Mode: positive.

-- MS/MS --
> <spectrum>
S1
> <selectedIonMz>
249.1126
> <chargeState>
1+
91.0545  16 [C7H7+ (loss of C7H10O4)]
95.0857  18 [C7H11+ (loss of C7H6O4)]
123.0808  19 [C8H11O+ (loss of C6H6O3)]
127.0392  12 [C6H7O3+ (loss of C8H10O)]
135.0807  14 [C9H11O+ (loss of C5H6O3)]
139.0392  42 [C7H7O3+ (loss of C7H10O)]
165.0549  23 [C9H9O3+ (loss of C5H8O)]
221.1173  14 [C13H17O3+ (loss of CO)]
231.1015  16 [C14H15O3+ (loss of H2O)]
249.1126  100 [C14H17O4+ precursor]
Ion formula C14H17O4+; adduct and structure open. Elutes at 6.6 min.

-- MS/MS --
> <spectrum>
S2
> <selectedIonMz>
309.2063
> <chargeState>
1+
79.0547  36 [C6H7+]
81.0701  54 [C6H9+]
93.0701  45 [C7H9+]
99.0807  37 [C6H11O+]
107.0857  36 [C8H11+]
109.0650  38 [C7H9O+]
125.0963  66 [C8H13O+ (loss of C10H16O3)]
147.0443  100
273.1856  36
291.1952  68 [C18H27O3+ (loss of H2O)]
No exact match. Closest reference: FA 18:3;O2 ([M+H-H2O]+ 293.2111), shifted by +15.9949 (+O). Ion formula C18H29O4+. Reads as an extra oxygen (hydroxylated or oxidized form). The formula is firmer than the structure. Elutes at 6.6 min.

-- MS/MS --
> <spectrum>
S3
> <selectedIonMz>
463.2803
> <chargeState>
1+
120.0813  6 [C8H10N+]
268.1703  5 [C18H22NO+ (loss of C7H17NO5)]
286.1804  41 [C18H24NO2+ (loss of C7H15NO4)]
304.1912  100 [C18H26NO3+ (loss of C7H13NO3)]
463.2813  18 [C25H39N2O6+ precursor]
Tentative composition C25H39N2O6+. Elutes at 6.7 min.

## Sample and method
Instrument: Q Exactive
Study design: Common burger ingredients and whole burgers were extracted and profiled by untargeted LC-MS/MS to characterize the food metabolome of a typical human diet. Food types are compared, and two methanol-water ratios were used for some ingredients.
Sample metadata: method: reverse phase C18, positive ESI, Q Exactive; extract: methanol-water 1:1; material: Tomato
Dataset: Burger ingredients common human diet
Tags: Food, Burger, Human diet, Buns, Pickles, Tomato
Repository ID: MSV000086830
